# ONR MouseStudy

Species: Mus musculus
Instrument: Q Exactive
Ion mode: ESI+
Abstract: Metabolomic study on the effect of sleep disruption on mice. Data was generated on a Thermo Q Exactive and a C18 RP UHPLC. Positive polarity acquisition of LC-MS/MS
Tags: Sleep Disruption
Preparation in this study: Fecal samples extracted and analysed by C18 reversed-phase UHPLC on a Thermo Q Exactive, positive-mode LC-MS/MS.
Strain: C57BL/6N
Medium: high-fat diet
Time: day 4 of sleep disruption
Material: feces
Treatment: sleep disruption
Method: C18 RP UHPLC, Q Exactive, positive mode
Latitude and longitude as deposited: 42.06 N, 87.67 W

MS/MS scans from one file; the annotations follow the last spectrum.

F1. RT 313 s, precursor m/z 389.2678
165.0912 100 <C10H13O2+>;
95.0856 16 <C7H11+>;
371.2583 16 <C24H35O3+ (loss of H2O)>;
205.1225 15 <C13H17O2+ (loss of C11H20O2)>;
191.1069 14 <C12H15O2+ (loss of C12H22O2)>;
177.0907 13 <C11H13O2+>;
81.0702 13 <C6H9+>;
149.0960 12 <C10H13O+>;
203.1064 11 <C13H15O2+ (loss of C11H22O2)>;
389.2671 10 <C24H37O4+ (precursor)>;
109.1011 10 <C8H13+>;
166.0946 10;
107.0856 9 <C8H11+>;
121.1013 9 <C9H13+>;
69.0703 9 <C5H9+>;
135.1170 7 <C10H15+>;
97.1012 7 <C7H13+>;
93.0701 7 <C7H9+>;
231.1384 7 <C15H19O2+ (loss of C9H18O2)>;
83.0858 7 <C6H11+>;
199.1124 7 <C14H15O+ (loss of C10H22O3)>;
343.2639 6 <C23H35O2+ (loss of CH2O2)>;
67.0547 6 <C5H7+>;
149.1327 6 <C11H17+>;
372.2607 5;
57.0704 5 <C4H9+>;
203.1426 4 <C14H19O+ (loss of C10H18O3)>;
189.1283 3;
201.1275 3;
163.1122 3;
175.1126 3;
147.1168 3;
206.1265 3;
133.1014 3;
217.1222 2;
123.1168 2
F2. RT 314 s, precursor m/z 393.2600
393.2613 100 <C21H38NaO5+ (precursor)>;
304.2603 30;
149.0234 16;
93.0547 10 <C3H9O3+>;
353.1784 8;
57.0704 7 <C4H9+>;
150.0266 6;
75.0444 6 <C3H7O2+>;
81.0702 6 <C6H9+>;
95.0855 6 <C7H11+>;
57.0340 6 <C3H5O+>;
71.0860 3 <C5H11+>;
302.2450 3;
67.0547 3 <C5H7+>;
121.1009 3 <C9H13+>;
109.1011 3 <C8H13+>;
147.1166 3 <C11H15+>;
335.1661 2;
107.0854 2 <C8H11+>;
117.0697 2 <C9H9+>;
91.0541 2 <C7H7+>;
75.0266 2;
69.0704 2 <C5H9+>;
89.0595 2;
135.1166 2 <C10H15+>;
83.0858 2 <C6H11+>;
93.0701 2 <C7H9+>;
331.1331 1;
57.0731 1;
82.0725 1
F3. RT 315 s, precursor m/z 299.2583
83.0857 100 <C6H11+>;
69.0703 84 <C5H9+>;
97.1013 83 <C7H13+>;
81.0701 70 <C6H9+>;
282.2784 63;
57.0704 63 <C4H9+>;
95.0856 54 <C7H11+>;
109.1012 50 <C8H13+ (loss of C10H22O3)>;
111.1168 41 <C8H15+ (loss of C10H20O3)>;
263.2362 35 <C18H31O+ (loss of 2 H2O)>;
71.0860 35 <C5H11+>;
121.1012 33 <C9H13+ (loss of C9H22O3)>;
89.0599 31;
67.0547 29 <C5H7+>;
135.1168 28 <C10H15+ (loss of C8H20O3)>;
107.0857 28 <C8H11+ (loss of C10H24O3)>;
123.1170 27 <C9H15+ (loss of C9H20O3)>;
163.1484 25 <C12H19+ (loss of C6H16O3)>;
55.0548 25 <C4H7+>;
245.2268 24 <C18H29+ (loss of 3 H2O)>;
147.1169 24 <C11H15+ (loss of C7H20O3)>;
258.2801 23;
161.1327 22 <C12H17+ (loss of C6H18O3)>;
93.0701 22 <C7H9+>;
133.1014 22 <C10H13+ (loss of C8H22O3)>;
149.1325 21 <C11H17+ (loss of C7H18O3)>;
119.0858 20 <C9H11+ (loss of C9H24O3)>;
175.1484 18;
162.9975 16;
85.1015 11 <C6H13+>;
133.0861 11;
105.0698 10 <C8H9+ (loss of C10H26O3)>;
97.0650 9 <C6H9O+>;
281.2495 9 <C18H33O2+ (loss of H2O)>;
125.1324 9 <C9H17+ (loss of C9H18O3)>;
283.1738 8
F4. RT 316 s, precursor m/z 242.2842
242.2843 100 <C16H36N+ (precursor)>;
57.0704 43 <C4H9+ (loss of C12H27N)>;
71.0859 32 <C5H11+ (loss of C11H25N)>;
85.1013 21 <C6H13+ (loss of C10H23N)>;
58.0737 2;
72.0892 2;
86.1045 1
F5. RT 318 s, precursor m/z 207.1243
165.1136 100 <C8H13N4+ (loss of C2H2O)>;
115.9641 37;
166.0976 33 <C8H12N3O+ (loss of C2H3N)>;
207.1245 32 <C10H15N4O+ (precursor)>;
148.0868 31 <C8H10N3+ (loss of C2H5NO)>;
124.0870 25 <C6H10N3+ (loss of C4H5NO)>;
83.0605 14 <C4H7N2+ (loss of C6H8N2O)>;
84.9598 12;
133.9746 9;
166.1185 9;
149.0599 7;
149.0714 6 <C8H9N2O+ (loss of C2H6N2)>;
190.0980 6 <C10H12N3O+ (loss of NH3)>;
143.9970 5;
184.0014 5;
84.0445 4 <C4H6NO+ (loss of C6H9N3)>;
125.0711 4;
150.0665 4;
113.9637 4;
125.9865 3;
69.0704 3;
165.9916 3;
167.1011 3;
107.0606 2
F6. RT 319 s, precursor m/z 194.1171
194.1172 100 <C11H16NO2+ (precursor)>;
135.0441 50 <C8H7O2+ (loss of C3H9N)>;
58.0656 18 <C3H8N+ (loss of C8H8O2)>;
167.0702 9;
95.0491 5 <C6H7O+ (loss of C5H9NO)>;
89.0598 5;
136.0867 5;
136.0471 4;
138.0661 4;
152.0816 3;
81.0700 3 <C6H9+ (loss of C5H7NO2)>;
95.0854 3 <C7H11+ (loss of C4H5NO2)>;
176.0816 3;
135.0915 3;
109.1008 3 <C8H13+ (loss of C3H3NO2)>;
149.0597 3 <C9H9O2+ (loss of C2H7N)>;
135.0659 3;
111.9680 3;
107.0489 3 <C7H7O+ (loss of C4H9NO)>;
177.1638 2;
153.0771 2;
112.9666 2;
152.1180 2;
123.1165 2 <C9H15+ (loss of C2HNO2)>;
151.0972 2;
135.1172 2;
109.0759 1;
59.0496 1;
150.0659 1
F7. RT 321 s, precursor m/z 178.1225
178.1226 100 <C11H16NO+ (precursor)>;
119.0492 46 <C8H7O+ (loss of C3H9N)>;
58.0656 21 <C3H8N+ (loss of C8H8O)>;
91.0543 11 <C7H7+ (loss of C4H9NO)>;
120.0524 4;
59.0735 2;
136.0870 2;
155.9748 1;
153.9370 1
F8. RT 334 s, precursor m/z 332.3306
332.3308 100 <C23H42N+ (precursor)>;
91.0543 47 <C7H7+>;
89.0598 24;
240.2686 24 <C16H34N+ (loss of C7H8)>;
58.0656 20 <C3H8N+>;
151.0966 13;
57.0704 7 <C4H9+>;
71.0859 6 <C5H11+>;
241.2717 5;
92.0575 4;
73.0288 4;
85.1014 4 <C6H13+>;
133.0859 3;
291.8662 2;
107.0703 2;
309.8764 1;
268.8708 1
F9. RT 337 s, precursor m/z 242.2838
242.2841 100 <C16H36N+ (precursor)>;
57.0704 38 <C4H9+ (loss of C12H27N)>;
71.0858 31 <C5H11+ (loss of C11H25N)>;
85.1013 18 <C6H13+ (loss of C10H23N)>;
100.1121 9 <C6H14N+ (loss of C10H22)>;
169.1699 4;
131.9741 3;
174.9794 3;
72.0811 2 <C4H10N+ (loss of C12H26)>;
58.0737 2;
197.2005 1;
126.1271 1;
231.8998 1;
128.1434 1;
178.9599 1;
69.0703 1;
70.0654 1;
238.8783 1;
208.8844 1;
217.9851 1;
200.1196 1;
233.8989 1;
158.9704 1;
98.0965 1;
139.0863 1;
236.8783 1;
184.8887 1
F10. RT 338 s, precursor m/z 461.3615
165.0911 100 <C10H13O2+>;
81.0701 14 <C6H9+>;
205.1223 11 <C13H17O2+>;
95.0855 11 <C7H11+>;
166.0945 11;
109.1012 9 <C8H13+>;
444.3586 8;
149.0962 8 <C10H13O+>;
163.1119 7 <C11H15O+>;
177.0910 7 <C11H13O2+>;
69.0703 6 <C5H9+>;
123.1168 6 <C9H15+>;
191.1065 6 <C12H15O2+>;
443.3521 5 <C29H47O3+ (loss of H2O)>;
164.0833 4;
83.0857 3;
67.0546 3;
97.1012 3;
137.1325 3;
57.0704 2;
175.1117 2;
137.0961 2;
426.3481 2;
55.0547 2;
107.0856 2
F11. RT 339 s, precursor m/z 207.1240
165.1135 100 <C8H13N4+ (loss of C2H2O)>;
166.0975 28 <C8H12N3O+ (loss of C2H3N)>;
207.1244 26 <C10H15N4O+ (precursor)>;
148.0869 24 <C8H10N3+ (loss of C2H5NO)>;
124.0869 20 <C6H10N3+ (loss of C4H5NO)>;
83.0605 17 <C4H7N2+ (loss of C6H8N2O)>;
166.1167 9;
115.9641 9;
149.0710 9 <C8H9N2O+ (loss of C2H6N2)>;
125.0710 4;
84.0445 3;
133.9747 3;
167.1018 2;
190.0976 2
F12. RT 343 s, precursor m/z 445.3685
165.0910 100 <C10H13O2+>;
69.0702 19 <C5H9+>;
205.1223 15 <C13H17O2+>;
83.0857 13 <C6H11+>;
166.0944 9;
191.1065 9 <C12H15O2+>;
149.0961 8 <C10H13O+>;
427.3573 8 <C29H47O2+ (loss of H2O)>;
177.0910 8 <C11H13O2+>;
97.1012 8 <C7H13+>;
163.1118 7 <C11H15O+>;
81.0701 7 <C6H9+>;
57.0704 7 <C4H9+>;
203.1066 6 <C13H15O2+>;
95.0855 6 <C7H11+>;
151.0753 6 <C9H11O2+>;
55.0547 5 <C4H7+>;
111.1168 5 <C8H15+>;
109.1012 4;
175.1118 4;
71.0858 4;
231.1379 3;
219.1381 3;
428.3639 3;
203.1430 3;
123.1167 3;
189.0910 2;
187.1118 2
F13. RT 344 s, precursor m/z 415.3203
153.0547 100 <C8H9O3+>;
69.0702 30 <C5H9+>;
193.0860 17 <C11H13O3+>;
83.0857 15 <C6H11+>;
97.1012 10 <C7H13+>;
57.0704 9 <C4H9+>;
95.0855 9 <C7H11+>;
81.0701 8 <C6H9+>;
154.0579 8;
111.1168 7 <C8H15+>;
179.0703 7 <C10H11O3+>;
167.0704 7 <C9H11O3+>;
137.0596 7 <C8H9O2+>;
109.1013 6 <C8H13+>;
415.3214 6 <C27H43O3+ (precursor)>;
71.0859 6 <C5H11+>;
55.0548 6 <C4H7+>;
123.1169 4 <C9H15+>;
191.0706 4;
207.1018 4;
151.0752 4;
165.0547 3;
175.0756 3;
163.0758 3;
137.1324 3;
125.1323 2;
191.1066 2;
85.1012 2;
67.0547 2;
189.0911 2;
177.0909 2;
161.0598 2;
205.0860 2
F14. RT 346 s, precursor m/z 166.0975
124.0870 100 <C6H10N3+ (loss of C2H2O)>;
166.0976 73 <C8H12N3O+ (precursor)>;
84.0446 24 <C4H6NO+ (loss of C4H6N2)>;
125.0822 18;
149.0711 16 <C8H9N2O+ (loss of NH3)>;
125.0711 13 <C6H9N2O+ (loss of C2H3N)>;
85.0398 12 <C3H5N2O+ (loss of C5H7N)>;
126.0661 8 <C5H8N3O+ (loss of C3H4)>;
148.0870 7 <C8H10N3+ (loss of H2O)>;
125.0905 6;
124.0508 5 <C5H6N3O+ (loss of C3H6)>;
150.0655 5 <C7H8N3O+ (loss of CH4)>;
83.0606 4 <C4H7N2+ (loss of C4H5NO)>;
123.0918 2
F15. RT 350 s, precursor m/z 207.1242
165.1136 100 <C8H13N4+ (loss of C2H2O)>;
166.0977 22 <C8H12N3O+ (loss of C2H3N)>;
207.1246 21 <C10H15N4O+ (precursor)>;
124.0870 20 <C6H10N3+ (loss of C4H5NO)>;
148.0870 19 <C8H10N3+ (loss of C2H5NO)>;
83.0606 17 <C4H7N2+ (loss of C6H8N2O)>;
149.0712 11 <C8H9N2O+ (loss of C2H6N2)>;
166.1168 8;
115.9641 8;
125.0712 3;
84.0445 3;
133.9748 2
F16. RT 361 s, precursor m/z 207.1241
165.1136 100 <C8H13N4+ (loss of C2H2O)>;
166.0977 21 <C8H12N3O+ (loss of C2H3N)>;
207.1245 19 <C10H15N4O+ (precursor)>;
115.9641 19;
124.0869 19 <C6H10N3+ (loss of C4H5NO)>;
148.0869 17 <C8H10N3+ (loss of C2H5NO)>;
83.0606 17 <C4H7N2+ (loss of C6H8N2O)>;
149.0711 12 <C8H9N2O+ (loss of C2H6N2)>;
166.1168 9;
133.9747 5;
84.0445 3;
184.0014 3;
125.0712 3
F17. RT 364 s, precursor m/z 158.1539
158.1541 100 <C9H20NO+ (precursor)>;
102.0913 34 <C5H12NO+ (loss of C4H8)>;
100.0758 15 <C5H10NO+ (loss of C4H10)>;
57.0704 7 <C4H9+ (loss of C5H11NO)>;
98.0604 7;
115.9642 7;
99.0805 6 <C6H11O+ (loss of C3H9N)>;
117.9596 5;
60.0449 4 <C2H6NO+ (loss of C7H14)>;
133.9748 4;
116.0451 2;
114.0913 2 <C6H12NO+ (loss of C3H8)>;
99.0917 2;
74.9378 2;
115.0866 2;
140.0704 1;
116.1065 1 <C6H14NO+ (loss of C3H6)>;
135.9702 1;
93.9597 1;
134.9858 1;
112.1121 1;
99.0559 1;
100.1118 1;
103.0948 1;
132.9904 1;
114.1278 1;
72.0809 1;
112.0758 1;
115.0499 1;
91.9642 1;
76.9527 1;
58.9264 1;
72.0449 1
F18. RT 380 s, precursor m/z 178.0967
126.0661 100 <C5H8N3O+ (loss of C4H4)>;
153.9369 93;
178.0969 85 <C9H12N3O+ (precursor)>;
135.9260 48;
155.9333 45;
138.0660 42 <C6H8N3O+ (loss of C3H4)>;
137.0709 34 <C7H9N2O+ (loss of C2H3N)>;
136.0870 33 <C7H10N3+ (loss of C2H2O)>;
88.0214 27;
54.0344 26 <C3H4N+ (loss of C6H8N2O)>;
95.0604 20 <C5H7N2+ (loss of C4H5NO)>;
134.0713 19 <C7H8N3+ (loss of C2H4O)>;
161.0710 19 <C9H9N2O+ (loss of NH3)>;
136.0505 18 <C6H6N3O+ (loss of C3H6)>;
135.0664 17;
137.9229 17;
137.0821 16;
135.0916 15 <C8H11N2+ (loss of HNCO)>;
136.0765 9 <C8H10NO+ (loss of CH2N2)>;
119.0495 9 <C8H7O+ (loss of CH5N3)>;
118.9672 9;
151.0864 8 <C8H11N2O+ (loss of HCN)>;
111.0553 8 <C5H7N2O+ (loss of C4H5N)>;
171.9473 7;
94.8998 7;
150.1028 7 <C8H12N3+ (loss of CO)>;
160.0871 6 <C9H10N3+ (loss of H2O)>;
97.0399 5 <C4H5N2O+ (loss of C5H7N)>;
84.0446 5 <C4H6NO+ (loss of C5H6N2)>;
135.0558 5 <C7H7N2O+ (loss of C2H5N)>;
58.0655 5 <C3H8N+ (loss of C6H4N2O)>;
133.0758 5 <C8H9N2+ (loss of CH3NO)>;
116.9718 5;
96.0448 4 <C5H6NO+ (loss of C4H6N2)>;
137.1074 4;
109.0764 4

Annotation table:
F1 (389.2678): Ion formula C24H37O4+; adduct and structure open. Likely class: Prenol lipids.
F2 (393.2600): Ion formula C21H38NaO5+; adduct and structure open. Another ion of the same compound would help confirm this. (p = 0.94)
F3 (299.2583): Ion formula C18H35O3+; adduct and structure open.
F4 (242.2842): Ion formula C16H36N+; adduct and structure open. Likely class: Organonitrogen compounds. (p = 1.00)
F5 (207.1243): Ion formula C10H15N4O+; adduct and structure open. (p = 0.95)
F6 (194.1171): Ion formula C11H16NO2+; adduct and structure open.
F7 (178.1225): Ion formula C11H16NO+; adduct and structure open. Likely class: Benzene and substituted derivatives.
Ranked candidates for C11H16NO [M]+: (3-formylphenyl)methyl-trimethylazanium, C[N+](C)(C)Cc1cccc(C=O)c1 (34%); (2-formylphenyl)methyl-trimethylazanium, C[N+](C)(C)Cc1ccccc1C=O (27%); trimethyl(phenacyl)azanium, C[N+](C)(C)CC(=O)c1ccccc1 (16%); (4-formylphenyl)methyl-trimethylazanium, C[N+](C)(C)Cc1ccc(C=O)cc1 (4%); other (19%)
F8 (332.3306): [M]+ of C23H42N: Benzyl-dimethyl-tetradecylammonium, CCCCCCCCCCCCCC[N+](C)(C)Cc1ccccc1, or an isomer much like it. Likely class: Benzene and substituted derivatives.
Ranked candidates for C23H42N [M]+: Benzyl-dimethyl-tetradecylammonium, CCCCCCCCCCCCCC[N+](C)(C)Cc1ccccc1 (94%); other (6%)
F9 (242.2838): Ion formula C16H36N+; adduct and structure open. Likely class: Organonitrogen compounds.
F10 (461.3615): Ion formula C29H49O4+; adduct and structure open. Likely class: Prenol lipids. (p = 1.00)
F11 (207.1240): Likely formula C10H14N4O ([M+H]+, ion C10H15N4O+). (p = 0.80)
F12 (445.3685): Likely formula C29H48O3 ([M+H]+, ion C29H49O3+). Likely class: Prenol lipids.
Ranked candidates for C29H48O3 [M+H]+: Cc1c(C)c2c(c(C)c1O)CC(=O)C(C)(CCCC(C)CCCC(C)CCCC(C)C)O2 (9%); Cc1c(C)c2c(c(C)c1O)CCC(C)(CCCC(C)CCCC(C)CCCC1(C)CO1)O2 (in silico) (7%); Cc1c(C)c2c(c(C)c1O)CCC(C)(CCCC(C)CCCC(C)CCC1OC1(C)C)O2 (in silico) (3%); other (81%)
F13 (415.3203): Ion formula C27H43O3+; adduct and structure open. (p = 0.99)
F14 (166.0975): Ion formula C8H12N3O+; adduct and structure open.
F15 (207.1242): Likely formula C10H14N4O ([M+H]+, ion C10H15N4O+).
F16 (207.1241): Ion formula C10H15N4O+; adduct and structure open. (p = 0.95)
F17 (158.1539): Likely formula C9H19NO ([M+H]+, ion C9H20NO+).
F18 (178.0967): Ion formula C9H12N3O+; adduct and structure open. (p = 0.92)
